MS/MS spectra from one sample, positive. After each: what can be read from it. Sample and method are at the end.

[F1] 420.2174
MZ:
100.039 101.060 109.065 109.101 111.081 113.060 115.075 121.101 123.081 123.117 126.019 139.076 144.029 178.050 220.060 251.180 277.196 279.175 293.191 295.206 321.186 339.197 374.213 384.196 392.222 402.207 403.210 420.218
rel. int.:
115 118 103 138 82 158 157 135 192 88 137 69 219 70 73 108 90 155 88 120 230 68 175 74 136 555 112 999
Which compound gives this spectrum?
Ion formula probably C26H30NO4+. Retention 6.5 min.
Peaks: 100.039: C4H6NO2+ | 101.060: C5H9O2+ | 109.065: C7H9O+ | 109.101: C8H13+ | 111.081: C7H11O+ | 113.060: C6H9O2+ | 115.075: C6H11O2+ | 121.101: C9H13+ | 123.081: C8H11O+ | 123.117: C9H15+ | 126.019: C5H4NO3+ | 139.076: C8H11O2+ | 144.029: C5H6NO4+ | 178.050: C9H8NO3+ | 220.060: C11H10NO4+ | 251.180: C19H23+ | 277.196: C21H25+ | 279.175: C20H23O+ | 293.191: C21H25O+ | 295.206: C21H27O+ | 321.186: C22H25O2+ (loss of C4H5NO2) | 339.197: C22H27O3+ (loss of C4H3NO) | 374.213: C25H28NO2+ (loss of CH2O2) | 384.196: C26H26NO2+ (loss of 2 H2O) | 392.222: C25H30NO3+ (loss of CO) | 402.207: C26H28NO3+ (loss of H2O) | 420.218: C26H30NO4+ (precursor)

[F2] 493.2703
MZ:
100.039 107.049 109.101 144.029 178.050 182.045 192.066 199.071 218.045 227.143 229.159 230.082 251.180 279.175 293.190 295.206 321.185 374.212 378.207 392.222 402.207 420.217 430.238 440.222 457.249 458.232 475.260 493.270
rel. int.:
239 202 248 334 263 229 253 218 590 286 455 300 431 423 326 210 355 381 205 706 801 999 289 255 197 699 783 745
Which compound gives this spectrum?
Ion formula C29H37N2O5+; adduct and structure open. Retention 6.6 min.
Peaks: 100.039: C4H6NO2+ | 107.049: C7H7O+ | 109.101: C8H13+ | 144.029: C5H6NO4+ | 178.050: C9H8NO3+ | 182.045: C8H8NO4+ | 192.066: C10H10NO3+ | 199.071: C8H11N2O4+ | 218.045: C11H8NO4+ | 227.143: C16H19O+ | 229.159: C16H21O+ | 230.082: C13H12NO3+ | 251.180: C19H23+ | 279.175: C20H23O+ | 293.190: C21H25O+ | 295.206: C21H27O+ | 321.185: C22H25O2+ | 374.212: C25H28NO2+ | 378.207: C24H28NO3+ | 392.222: C25H30NO3+ | 402.207: C26H28NO3+ (loss of C3H9NO2) | 420.217: C26H30NO4+ (loss of C3H7NO) | 430.238: C28H32NO3+ (loss of CH5NO2) | 440.222: C29H30NO3+ (loss of 2 H2O + NH3) | 457.249: C29H33N2O3+ (loss of 2 H2O) | 458.232: C29H32NO4+ (loss of H2O + NH3) | 475.260: C29H35N2O4+ (loss of H2O) | 493.270: C29H37N2O5+ (precursor)

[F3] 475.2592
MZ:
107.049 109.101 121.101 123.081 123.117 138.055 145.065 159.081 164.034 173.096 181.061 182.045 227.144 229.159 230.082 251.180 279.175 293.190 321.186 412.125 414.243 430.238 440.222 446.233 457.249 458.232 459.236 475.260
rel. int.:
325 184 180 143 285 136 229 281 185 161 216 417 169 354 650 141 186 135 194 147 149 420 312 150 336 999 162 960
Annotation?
Ion formula C29H35N2O4+; adduct and structure open. Retention 6.6 min.
Peaks: 107.049: C7H7O+ | 109.101: C8H13+ | 121.101: C9H13+ | 123.081: C8H11O+ | 123.117: C9H15+ | 138.055: C7H8NO2+ | 145.065: C10H9O+ | 159.081: C11H11O+ | 164.034: C8H6NO3+ | 173.096: C12H13O+ | 181.061: C8H9N2O3+ | 182.045: C8H8NO4+ | 227.144: C16H19O+ | 229.159: C16H21O+ | 230.082: C13H12NO3+ | 251.180: C19H23+ | 279.175: C20H23O+ | 293.190: C21H25O+ | 321.186: C22H25O2+ | 414.243: C28H32NO2+ (loss of CH3NO2) | 430.238: C28H32NO3+ (loss of CH3NO) | 440.222: C29H30NO3+ (loss of H2O + NH3) | 446.233: C28H32NO4+ (loss of CH3N) | 457.249: C29H33N2O3+ (loss of H2O) | 458.232: C29H32NO4+ (loss of NH3) | 475.260: C29H35N2O4+ (precursor)

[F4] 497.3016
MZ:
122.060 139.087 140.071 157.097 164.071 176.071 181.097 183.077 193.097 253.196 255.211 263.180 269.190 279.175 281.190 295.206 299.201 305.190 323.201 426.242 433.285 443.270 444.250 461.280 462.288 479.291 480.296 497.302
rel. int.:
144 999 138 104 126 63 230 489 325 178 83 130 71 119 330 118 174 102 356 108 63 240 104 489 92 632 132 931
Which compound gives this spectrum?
Ion formula C29H41N2O5+; adduct and structure open. Retention 6.6 min.
Peaks: 122.060: C7H8NO+ | 139.087: C7H11N2O+ | 140.071: C7H10NO2+ | 157.097: C7H13N2O2+ | 164.071: C9H10NO2+ | 176.071: C10H10NO2+ | 181.097: C9H13N2O2+ | 183.077: C8H11N2O3+ | 193.097: C10H13N2O2+ | 253.196: C19H25+ | 255.211: C19H27+ | 263.180: C20H23+ | 269.190: C19H25O+ | 279.175: C20H23O+ | 281.190: C20H25O+ | 295.206: C21H27O+ | 299.201: C20H27O2+ | 305.190: C22H25O+ | 323.201: C22H27O2+ | 426.242: C29H32NO2+ (loss of H9NO3) | 433.285: C28H37N2O2+ (loss of CH2O2 + H2O) | 443.270: C29H35N2O2+ (loss of 3 H2O) | 461.280: C29H37N2O3+ (loss of 2 H2O) | 479.291: C29H39N2O4+ (loss of H2O) | 497.302: C29H41N2O5+ (precursor)

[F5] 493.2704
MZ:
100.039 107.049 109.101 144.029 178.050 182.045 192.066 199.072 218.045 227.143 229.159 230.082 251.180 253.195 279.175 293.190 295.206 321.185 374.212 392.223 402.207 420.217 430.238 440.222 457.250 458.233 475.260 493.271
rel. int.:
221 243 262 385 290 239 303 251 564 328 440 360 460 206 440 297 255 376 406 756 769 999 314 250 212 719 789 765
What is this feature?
Ion C29H37N2O5+, likely [M+H]+ of C29H36N2O5; structure open. Retention 6.7 min.
Peaks: 100.039: C4H6NO2+ | 107.049: C7H7O+ | 109.101: C8H13+ | 144.029: C5H6NO4+ | 178.050: C9H8NO3+ | 182.045: C8H8NO4+ | 192.066: C10H10NO3+ | 199.072: C8H11N2O4+ | 218.045: C11H8NO4+ | 227.143: C16H19O+ | 229.159: C16H21O+ | 230.082: C13H12NO3+ | 251.180: C19H23+ | 253.195: C19H25+ | 279.175: C20H23O+ | 293.190: C21H25O+ | 295.206: C21H27O+ | 321.185: C22H25O2+ | 374.212: C25H28NO2+ | 392.223: C25H30NO3+ | 402.207: C26H28NO3+ (loss of C3H9NO2) | 420.217: C26H30NO4+ (loss of C3H7NO) | 430.238: C28H32NO3+ (loss of CH5NO2) | 440.222: C29H30NO3+ (loss of 2 H2O + NH3) | 457.250: C29H33N2O3+ (loss of 2 H2O) | 458.233: C29H32NO4+ (loss of H2O + NH3) | 475.260: C29H35N2O4+ (loss of H2O) | 493.271: C29H37N2O5+ (precursor)

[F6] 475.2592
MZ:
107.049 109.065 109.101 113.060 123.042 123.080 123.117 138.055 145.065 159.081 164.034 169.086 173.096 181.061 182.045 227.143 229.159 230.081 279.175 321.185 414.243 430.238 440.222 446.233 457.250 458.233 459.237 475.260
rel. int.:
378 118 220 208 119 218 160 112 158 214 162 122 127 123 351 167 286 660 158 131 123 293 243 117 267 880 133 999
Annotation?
Ion formula C29H35N2O4+; adduct and structure open. Retention 6.7 min.
Peaks: 107.049: C7H7O+ | 109.065: C7H9O+ | 109.101: C8H13+ | 113.060: C6H9O2+ | 123.080: C8H11O+ | 123.117: C9H15+ | 138.055: C7H8NO2+ | 145.065: C10H9O+ | 159.081: C11H11O+ | 164.034: C8H6NO3+ | 169.086: C9H13O3+ | 173.096: C12H13O+ | 181.061: C8H9N2O3+ | 182.045: C8H8NO4+ | 227.143: C16H19O+ | 229.159: C16H21O+ | 230.081: C13H12NO3+ | 279.175: C20H23O+ | 321.185: C22H25O2+ | 414.243: C28H32NO2+ (loss of CH3NO2) | 430.238: C28H32NO3+ (loss of CH3NO) | 440.222: C29H30NO3+ (loss of H2O + NH3) | 446.233: C28H32NO4+ (loss of CH3N) | 457.250: C29H33N2O3+ (loss of H2O) | 458.233: C29H32NO4+ (loss of NH3) | 475.260: C29H35N2O4+ (precursor)

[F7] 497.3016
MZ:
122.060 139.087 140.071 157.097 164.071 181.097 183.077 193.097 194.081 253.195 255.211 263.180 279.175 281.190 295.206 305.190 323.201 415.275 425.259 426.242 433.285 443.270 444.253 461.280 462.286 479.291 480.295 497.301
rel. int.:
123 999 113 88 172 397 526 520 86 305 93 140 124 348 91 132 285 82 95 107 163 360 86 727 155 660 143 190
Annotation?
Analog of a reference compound (CCC1C(C)CC2C3CC4=CCC(=O)c5c(O)[nH]c(c5O)CCCNC(=O)C=CCC4C3C3OC3C12); mass difference +2.0157, +H2. 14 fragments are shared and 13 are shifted. So [M+H]+ of C29H40N2O5. The scaffold is a hypothesis. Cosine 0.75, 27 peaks. Retention 6.7 min.
Peaks: 122.060: C7H8NO+ | 139.087: C7H11N2O+ | 140.071: C7H10NO2+ | 157.097: C7H13N2O2+ | 164.071: C9H10NO2+ | 181.097: C9H13N2O2+ | 183.077: C8H11N2O3+ | 193.097: C10H13N2O2+ | 194.081: C10H12NO3+ | 253.195: C19H25+ | 263.180: C20H23+ | 279.175: C20H23O+ | 281.190: C20H25O+ | 295.206: C21H27O+ | 305.190: C22H25O+ | 323.201: C22H27O2+ | 433.285: C28H37N2O2+ (loss of CH2O2 + H2O) | 443.270: C29H35N2O2+ (loss of 3 H2O) | 444.253: C29H34NO3+ (loss of 2 H2O + NH3) | 461.280: C29H37N2O3+ (loss of 2 H2O) | 479.291: C29H39N2O4+ (loss of H2O) | 497.301: C29H41N2O5+ (precursor)

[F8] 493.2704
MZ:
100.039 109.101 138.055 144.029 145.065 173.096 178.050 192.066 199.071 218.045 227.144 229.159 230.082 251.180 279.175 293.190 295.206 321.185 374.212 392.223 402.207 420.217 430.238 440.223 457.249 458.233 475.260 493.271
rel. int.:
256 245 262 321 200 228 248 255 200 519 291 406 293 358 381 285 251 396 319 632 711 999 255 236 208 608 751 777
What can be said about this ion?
Ion C29H37N2O5+, likely [M+H]+ of C29H36N2O5; structure open. Retention 6.8 min.
Peaks: 100.039: C4H6NO2+ | 109.101: C8H13+ | 138.055: C7H8NO2+ | 144.029: C5H6NO4+ | 145.065: C10H9O+ | 173.096: C12H13O+ | 178.050: C9H8NO3+ | 192.066: C10H10NO3+ | 199.071: C8H11N2O4+ | 218.045: C11H8NO4+ | 227.144: C16H19O+ | 229.159: C16H21O+ | 230.082: C13H12NO3+ | 251.180: C19H23+ | 279.175: C20H23O+ | 293.190: C21H25O+ | 295.206: C21H27O+ | 321.185: C22H25O2+ | 374.212: C25H28NO2+ | 392.223: C25H30NO3+ | 402.207: C26H28NO3+ (loss of C3H9NO2) | 420.217: C26H30NO4+ (loss of C3H7NO) | 430.238: C28H32NO3+ (loss of CH5NO2) | 440.223: C29H30NO3+ (loss of 2 H2O + NH3) | 457.249: C29H33N2O3+ (loss of 2 H2O) | 458.233: C29H32NO4+ (loss of H2O + NH3) | 475.260: C29H35N2O4+ (loss of H2O) | 493.271: C29H37N2O5+ (precursor)

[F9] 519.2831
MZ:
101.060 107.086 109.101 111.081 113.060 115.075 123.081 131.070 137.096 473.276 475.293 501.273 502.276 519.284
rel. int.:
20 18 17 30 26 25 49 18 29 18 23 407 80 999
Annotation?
Ion C29H40N2NaO5+, likely [M+Na]+ of C29H40N2O5; structure open. Retention 6.8 min.
Peaks: 101.060: C5H9O2+ | 107.086: C8H11+ | 109.101: C8H13+ | 111.081: C7H11O+ | 113.060: C6H9O2+ | 115.075: C6H11O2+ | 123.081: C8H11O+ | 131.070: C6H11O3+ | 137.096: C9H13O+ | 473.276: C28H38N2NaO3+ (loss of CH2O2) | 475.293: C28H40N2NaO3+ (loss of CO2) | 501.273: C29H38N2NaO4+ (loss of H2O) | 519.284: C29H40N2NaO5+ (precursor)

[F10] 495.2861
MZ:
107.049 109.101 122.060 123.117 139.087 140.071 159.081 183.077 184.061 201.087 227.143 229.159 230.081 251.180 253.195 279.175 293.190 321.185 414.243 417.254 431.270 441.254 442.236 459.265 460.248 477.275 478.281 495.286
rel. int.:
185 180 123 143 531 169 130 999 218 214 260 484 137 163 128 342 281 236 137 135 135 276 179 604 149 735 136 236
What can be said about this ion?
Ion C29H39N2O5+, likely [M+H]+ of C29H38N2O5; structure open. Retention 6.9 min.
Peaks: 107.049: C7H7O+ | 109.101: C8H13+ | 122.060: C7H8NO+ | 123.117: C9H15+ | 139.087: C7H11N2O+ | 140.071: C7H10NO2+ | 159.081: C11H11O+ | 183.077: C8H11N2O3+ | 184.061: C8H10NO4+ | 201.087: C8H13N2O4+ | 227.143: C16H19O+ | 229.159: C16H21O+ | 230.081: C13H12NO3+ | 251.180: C19H23+ | 253.195: C19H25+ | 279.175: C20H23O+ | 293.190: C21H25O+ | 321.185: C22H25O2+ | 414.243: C28H32NO2+ (loss of CH7NO3) | 417.254: C27H33N2O2+ (loss of C2H6O3) | 431.270: C28H35N2O2+ (loss of CH2O2 + H2O) | 441.254: C29H33N2O2+ (loss of 3 H2O) | 459.265: C29H35N2O3+ (loss of 2 H2O) | 460.248: C29H34NO4+ (loss of H2O + NH3) | 477.275: C29H37N2O4+ (loss of H2O) | 495.286: C29H39N2O5+ (precursor)

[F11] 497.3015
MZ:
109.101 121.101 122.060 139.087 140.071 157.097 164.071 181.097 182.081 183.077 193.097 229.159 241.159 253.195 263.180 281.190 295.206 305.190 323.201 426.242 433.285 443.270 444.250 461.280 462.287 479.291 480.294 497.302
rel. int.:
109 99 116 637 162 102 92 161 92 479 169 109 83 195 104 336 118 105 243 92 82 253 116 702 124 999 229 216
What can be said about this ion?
Ion C29H41N2O5+, likely [M+H]+ of C29H40N2O5; structure open. Retention 7.0 min.
Peaks: 109.101: C8H13+ | 121.101: C9H13+ | 122.060: C7H8NO+ | 139.087: C7H11N2O+ | 140.071: C7H10NO2+ | 157.097: C7H13N2O2+ | 164.071: C9H10NO2+ | 181.097: C9H13N2O2+ | 182.081: C9H12NO3+ | 183.077: C8H11N2O3+ | 193.097: C10H13N2O2+ | 229.159: C16H21O+ | 241.159: C17H21O+ | 253.195: C19H25+ | 263.180: C20H23+ | 281.190: C20H25O+ | 295.206: C21H27O+ | 305.190: C22H25O+ | 323.201: C22H27O2+ | 426.242: C29H32NO2+ (loss of H9NO3) | 433.285: C28H37N2O2+ (loss of CH2O2 + H2O) | 443.270: C29H35N2O2+ (loss of 3 H2O) | 461.280: C29H37N2O3+ (loss of 2 H2O) | 462.287: C29H38N2O3+• | 479.291: C29H39N2O4+ (loss of H2O) | 497.302: C29H41N2O5+ (precursor)

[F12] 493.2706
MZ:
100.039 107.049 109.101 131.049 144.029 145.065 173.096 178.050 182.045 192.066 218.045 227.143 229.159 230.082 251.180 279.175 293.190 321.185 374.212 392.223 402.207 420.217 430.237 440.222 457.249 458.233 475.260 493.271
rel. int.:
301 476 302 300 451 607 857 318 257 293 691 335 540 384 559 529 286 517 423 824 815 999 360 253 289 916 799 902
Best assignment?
Ion C29H37N2O5+, likely [M+H]+ of C29H36N2O5; structure open. Retention 7.0 min.
Peaks: 100.039: C4H6NO2+ | 107.049: C7H7O+ | 109.101: C8H13+ | 131.049: C9H7O+ | 144.029: C5H6NO4+ | 145.065: C10H9O+ | 173.096: C12H13O+ | 178.050: C9H8NO3+ | 182.045: C8H8NO4+ | 192.066: C10H10NO3+ | 218.045: C11H8NO4+ | 227.143: C16H19O+ | 229.159: C16H21O+ | 230.082: C13H12NO3+ | 251.180: C19H23+ | 279.175: C20H23O+ | 293.190: C21H25O+ | 321.185: C22H25O2+ | 374.212: C25H28NO2+ | 392.223: C25H30NO3+ | 402.207: C26H28NO3+ (loss of C3H9NO2) | 420.217: C26H30NO4+ (loss of C3H7NO) | 430.237: C28H32NO3+ (loss of CH5NO2) | 440.222: C29H30NO3+ (loss of 2 H2O + NH3) | 457.249: C29H33N2O3+ (loss of 2 H2O) | 458.233: C29H32NO4+ (loss of H2O + NH3) | 475.260: C29H35N2O4+ (loss of H2O) | 493.271: C29H37N2O5+ (precursor)

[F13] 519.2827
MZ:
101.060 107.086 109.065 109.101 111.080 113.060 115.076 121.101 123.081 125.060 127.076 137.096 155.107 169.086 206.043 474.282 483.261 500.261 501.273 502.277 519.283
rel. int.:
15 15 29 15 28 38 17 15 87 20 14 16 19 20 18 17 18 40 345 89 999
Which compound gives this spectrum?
Ion C29H40N2NaO5+, likely [M+Na]+ of C29H40N2O5; structure open. Retention 7.0 min.
Peaks: 101.060: C5H9O2+ | 107.086: C8H11+ | 109.065: C7H9O+ | 109.101: C8H13+ | 111.080: C7H11O+ | 113.060: C6H9O2+ | 115.076: C6H11O2+ | 121.101: C9H13+ | 123.081: C8H11O+ | 125.060: C7H9O2+ | 127.076: C7H11O2+ | 137.096: C9H13O+ | 155.107: C9H15O2+ | 169.086: C9H13O3+ | 206.043: C8H9NNaO4+ | 501.273: C29H38N2NaO4+ (loss of H2O) | 519.283: C29H40N2NaO5+ (precursor)

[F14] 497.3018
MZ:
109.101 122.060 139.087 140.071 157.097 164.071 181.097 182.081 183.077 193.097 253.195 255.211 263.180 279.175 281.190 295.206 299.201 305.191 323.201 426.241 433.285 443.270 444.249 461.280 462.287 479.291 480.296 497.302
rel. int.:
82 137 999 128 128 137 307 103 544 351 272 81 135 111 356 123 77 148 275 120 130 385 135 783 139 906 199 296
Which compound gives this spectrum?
Level 3: related to the [M+H]+ ion of a known compound, CCC1C(C)CC2C3CC4=CCC(=O)c5c(O)[nH]c(c5O)CCCNC(=O)C=CCC4C3C3OC3C12, with +H2 (+2.0157 Da). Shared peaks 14, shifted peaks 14. Likely C29H40N2O5, observed as [M+H]+. The link is tentative. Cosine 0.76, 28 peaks. Retention 7.1 min.
Peaks: 109.101: C8H13+ | 122.060: C7H8NO+ | 139.087: C7H11N2O+ | 140.071: C7H10NO2+ | 157.097: C7H13N2O2+ | 164.071: C9H10NO2+ | 181.097: C9H13N2O2+ | 182.081: C9H12NO3+ | 183.077: C8H11N2O3+ | 193.097: C10H13N2O2+ | 253.195: C19H25+ | 263.180: C20H23+ | 279.175: C20H23O+ | 281.190: C20H25O+ | 295.206: C21H27O+ | 299.201: C20H27O2+ | 305.191: C22H25O+ | 323.201: C22H27O2+ | 433.285: C28H37N2O2+ (loss of CH2O2 + H2O) | 443.270: C29H35N2O2+ (loss of 3 H2O) | 461.280: C29H37N2O3+ (loss of 2 H2O) | 479.291: C29H39N2O4+ (loss of H2O) | 497.302: C29H41N2O5+ (precursor)

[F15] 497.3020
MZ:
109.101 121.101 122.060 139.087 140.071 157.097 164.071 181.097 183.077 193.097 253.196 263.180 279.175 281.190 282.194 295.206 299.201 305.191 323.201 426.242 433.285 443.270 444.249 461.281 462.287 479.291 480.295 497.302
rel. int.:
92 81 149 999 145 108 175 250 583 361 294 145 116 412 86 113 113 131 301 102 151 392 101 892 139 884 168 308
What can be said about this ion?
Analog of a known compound (CCC1C(C)CC2C3CC4=CCC(=O)c5c(O)[nH]c(c5O)CCCNC(=O)C=CCC4C3C3OC3C12); mass difference +2.0157, +H2. 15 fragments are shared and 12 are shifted. So [M+H]+ of C29H40N2O5. The formula is firmer than the structure. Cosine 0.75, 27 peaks. Retention 7.2 min.
Peaks: 109.101: C8H13+ | 121.101: C9H13+ | 122.060: C7H8NO+ | 139.087: C7H11N2O+ | 140.071: C7H10NO2+ | 157.097: C7H13N2O2+ | 164.071: C9H10NO2+ | 181.097: C9H13N2O2+ | 183.077: C8H11N2O3+ | 193.097: C10H13N2O2+ | 253.196: C19H25+ | 263.180: C20H23+ | 279.175: C20H23O+ | 281.190: C20H25O+ | 295.206: C21H27O+ | 299.201: C20H27O2+ | 305.191: C22H25O+ | 323.201: C22H27O2+ | 433.285: C28H37N2O2+ (loss of CH2O2 + H2O) | 443.270: C29H35N2O2+ (loss of 3 H2O) | 461.281: C29H37N2O3+ (loss of 2 H2O) | 479.291: C29H39N2O4+ (loss of H2O) | 497.302: C29H41N2O5+ (precursor)

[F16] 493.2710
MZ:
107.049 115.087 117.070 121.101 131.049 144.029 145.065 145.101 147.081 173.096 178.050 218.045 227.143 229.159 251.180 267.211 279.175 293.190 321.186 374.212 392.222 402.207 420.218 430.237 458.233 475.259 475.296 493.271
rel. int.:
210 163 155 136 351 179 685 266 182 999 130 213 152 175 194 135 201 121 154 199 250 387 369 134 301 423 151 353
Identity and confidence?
Ion C29H37N2O5+, likely [M+H]+ of C29H36N2O5; structure open. Retention 7.3 min.
Peaks: 107.049: C7H7O+ | 115.087: C5H11N2O+ | 117.070: C9H9+ | 121.101: C9H13+ | 131.049: C9H7O+ | 144.029: C5H6NO4+ | 145.065: C10H9O+ | 145.101: C11H13+ | 147.081: C10H11O+ | 173.096: C12H13O+ | 178.050: C9H8NO3+ | 218.045: C11H8NO4+ | 227.143: C16H19O+ | 229.159: C16H21O+ | 251.180: C19H23+ | 267.211: C20H27+ | 279.175: C20H23O+ | 293.190: C21H25O+ | 321.186: C22H25O2+ | 374.212: C25H28NO2+ | 392.222: C25H30NO3+ | 402.207: C26H28NO3+ (loss of C3H9NO2) | 420.218: C26H30NO4+ (loss of C3H7NO) | 430.237: C28H32NO3+ (loss of CH5NO2) | 458.233: C29H32NO4+ (loss of H2O + NH3) | 475.259: C29H35N2O4+ (loss of H2O) | 493.271: C29H37N2O5+ (precursor)

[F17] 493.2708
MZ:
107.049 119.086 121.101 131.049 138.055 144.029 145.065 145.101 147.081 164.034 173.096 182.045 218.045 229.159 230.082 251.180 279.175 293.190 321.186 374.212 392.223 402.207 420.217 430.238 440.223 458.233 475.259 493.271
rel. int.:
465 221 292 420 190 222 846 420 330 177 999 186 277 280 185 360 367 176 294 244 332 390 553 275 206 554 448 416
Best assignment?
Ion C29H37N2O5+, likely [M+H]+ of C29H36N2O5; structure open. Retention 7.4 min.
Peaks: 107.049: C7H7O+ | 119.086: C9H11+ | 121.101: C9H13+ | 131.049: C9H7O+ | 138.055: C7H8NO2+ | 144.029: C5H6NO4+ | 145.065: C10H9O+ | 145.101: C11H13+ | 147.081: C10H11O+ | 164.034: C8H6NO3+ | 173.096: C12H13O+ | 182.045: C8H8NO4+ | 218.045: C11H8NO4+ | 229.159: C16H21O+ | 230.082: C13H12NO3+ | 251.180: C19H23+ | 279.175: C20H23O+ | 293.190: C21H25O+ | 321.186: C22H25O2+ | 374.212: C25H28NO2+ | 392.223: C25H30NO3+ | 402.207: C26H28NO3+ (loss of C3H9NO2) | 420.217: C26H30NO4+ (loss of C3H7NO) | 430.238: C28H32NO3+ (loss of CH5NO2) | 440.223: C29H30NO3+ (loss of 2 H2O + NH3) | 458.233: C29H32NO4+ (loss of H2O + NH3) | 475.259: C29H35N2O4+ (loss of H2O) | 493.271: C29H37N2O5+ (precursor)

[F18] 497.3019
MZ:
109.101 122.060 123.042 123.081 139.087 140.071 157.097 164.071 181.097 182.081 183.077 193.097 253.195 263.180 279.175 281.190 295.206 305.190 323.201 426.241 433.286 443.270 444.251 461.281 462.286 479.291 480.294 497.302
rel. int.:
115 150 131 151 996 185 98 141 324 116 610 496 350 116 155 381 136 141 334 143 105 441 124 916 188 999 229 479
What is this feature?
Ion C29H41N2O5+, likely [M+H]+ of C29H40N2O5; structure open. Retention 7.4 min.
Peaks: 109.101: C8H13+ | 122.060: C7H8NO+ | 123.081: C8H11O+ | 139.087: C7H11N2O+ | 140.071: C7H10NO2+ | 157.097: C7H13N2O2+ | 164.071: C9H10NO2+ | 181.097: C9H13N2O2+ | 182.081: C9H12NO3+ | 183.077: C8H11N2O3+ | 193.097: C10H13N2O2+ | 253.195: C19H25+ | 263.180: C20H23+ | 279.175: C20H23O+ | 281.190: C20H25O+ | 295.206: C21H27O+ | 305.190: C22H25O+ | 323.201: C22H27O2+ | 426.241: C29H32NO2+ (loss of H9NO3) | 433.286: C28H37N2O2+ (loss of CH2O2 + H2O) | 443.270: C29H35N2O2+ (loss of 3 H2O) | 461.281: C29H37N2O3+ (loss of 2 H2O) | 479.291: C29H39N2O4+ (loss of H2O) | 497.302: C29H41N2O5+ (precursor)

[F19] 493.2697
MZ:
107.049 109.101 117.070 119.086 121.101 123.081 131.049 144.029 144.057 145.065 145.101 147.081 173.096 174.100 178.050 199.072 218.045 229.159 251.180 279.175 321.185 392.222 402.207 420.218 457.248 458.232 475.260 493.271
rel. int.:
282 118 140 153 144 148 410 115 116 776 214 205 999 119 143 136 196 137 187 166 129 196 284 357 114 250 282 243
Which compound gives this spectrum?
Ion formula C29H37N2O5+; adduct and structure open. Retention 7.6 min.
Peaks: 107.049: C7H7O+ | 109.101: C8H13+ | 117.070: C9H9+ | 119.086: C9H11+ | 121.101: C9H13+ | 123.081: C8H11O+ | 131.049: C9H7O+ | 144.029: C5H6NO4+ | 144.057: C10H8O+• | 145.065: C10H9O+ | 145.101: C11H13+ | 147.081: C10H11O+ | 173.096: C12H13O+ | 178.050: C9H8NO3+ | 199.072: C8H11N2O4+ | 218.045: C11H8NO4+ | 229.159: C16H21O+ | 251.180: C19H23+ | 279.175: C20H23O+ | 321.185: C22H25O2+ | 392.222: C25H30NO3+ | 402.207: C26H28NO3+ (loss of C3H9NO2) | 420.218: C26H30NO4+ (loss of C3H7NO) | 457.248: C29H33N2O3+ (loss of 2 H2O) | 458.232: C29H32NO4+ (loss of H2O + NH3) | 475.260: C29H35N2O4+ (loss of H2O) | 493.271: C29H37N2O5+ (precursor)

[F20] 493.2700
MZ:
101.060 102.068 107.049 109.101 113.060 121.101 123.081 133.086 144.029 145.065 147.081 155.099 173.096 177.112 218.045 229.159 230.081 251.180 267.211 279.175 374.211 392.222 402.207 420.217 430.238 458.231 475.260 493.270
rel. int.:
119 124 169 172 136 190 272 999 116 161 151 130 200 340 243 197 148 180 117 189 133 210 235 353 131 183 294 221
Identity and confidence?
Ion formula probably C29H37N2O5+. Retention 7.8 min.
Peaks: 101.060: C5H9O2+ | 107.049: C7H7O+ | 109.101: C8H13+ | 113.060: C6H9O2+ | 121.101: C9H13+ | 123.081: C8H11O+ | 144.029: C5H6NO4+ | 145.065: C10H9O+ | 147.081: C10H11O+ | 173.096: C12H13O+ | 218.045: C11H8NO4+ | 229.159: C16H21O+ | 230.081: C13H12NO3+ | 251.180: C19H23+ | 267.211: C20H27+ | 279.175: C20H23O+ | 374.211: C25H28NO2+ | 392.222: C25H30NO3+ | 402.207: C26H28NO3+ (loss of C3H9NO2) | 420.217: C26H30NO4+ (loss of C3H7NO) | 430.238: C28H32NO3+ (loss of CH5NO2) | 475.260: C29H35N2O4+ (loss of H2O) | 493.270: C29H37N2O5+ (precursor)

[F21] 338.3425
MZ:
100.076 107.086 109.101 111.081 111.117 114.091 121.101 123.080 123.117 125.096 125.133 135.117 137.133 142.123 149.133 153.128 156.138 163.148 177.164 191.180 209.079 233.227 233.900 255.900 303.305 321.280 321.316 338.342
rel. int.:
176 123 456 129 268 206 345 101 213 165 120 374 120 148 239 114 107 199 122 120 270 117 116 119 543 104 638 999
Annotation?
[M+H]+ of C22H43NO. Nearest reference: FA 22:1 amide; the fit is partial. The chain is known only by its carbons and double bonds. Compound class: fatty acid amide. Retention 8.2 min.
Peaks: 109.101: C8H13+ | 111.117: C8H15+ | 114.091: C6H12NO+ | 121.101: C9H13+ | 123.117: C9H15+ | 125.133: C9H17+ | 135.117: C10H15+ | 137.133: C10H17+ | 142.123: C8H16NO+ | 149.133: C11H17+ | 153.128: C10H17O+ | 156.138: C9H18NO+ | 163.148: C12H19+ | 177.164: C13H21+ | 303.305: C22H39+ (loss of H2O + NH3) | 321.316: C22H41O+ (loss of NH3) | 338.342: C22H44NO+ (precursor)

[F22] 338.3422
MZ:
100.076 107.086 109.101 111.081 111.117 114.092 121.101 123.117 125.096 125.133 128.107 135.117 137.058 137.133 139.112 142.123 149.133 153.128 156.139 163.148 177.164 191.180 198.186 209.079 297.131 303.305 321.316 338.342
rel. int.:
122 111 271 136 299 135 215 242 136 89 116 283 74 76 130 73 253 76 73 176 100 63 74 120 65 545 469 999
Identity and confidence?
C22H43NO, [M+H]+: FA 22:1 amide or an isomer (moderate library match). Compound class: fatty acid amide. Retention 8.3 min.
Peaks: 109.101: C8H13+ | 111.117: C8H15+ | 114.092: C6H12NO+ | 121.101: C9H13+ | 123.117: C9H15+ | 125.133: C9H17+ | 128.107: C7H14NO+ | 135.117: C10H15+ | 137.133: C10H17+ | 139.112: C9H15O+ | 142.123: C8H16NO+ | 149.133: C11H17+ | 153.128: C10H17O+ | 156.139: C9H18NO+ | 163.148: C12H19+ | 177.164: C13H21+ | 198.186: C12H24NO+ | 303.305: C22H39+ (loss of H2O + NH3) | 321.316: C22H41O+ (loss of NH3) | 338.342: C22H44NO+ (precursor)

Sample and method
Sample origin: Lysobacter sp. YR284
Acquired on: Q Exactive
This injection: method: C18 reverse phase, positive mode, Q Exactive; material: culture supernatant; extract: methanol-water (1:1); strain: Lysobacter sp. YR284; medium: R2A
Dataset: Populus trees 153 microbial isolates
Keywords: Populus tree, Plant-microbiome
Accession: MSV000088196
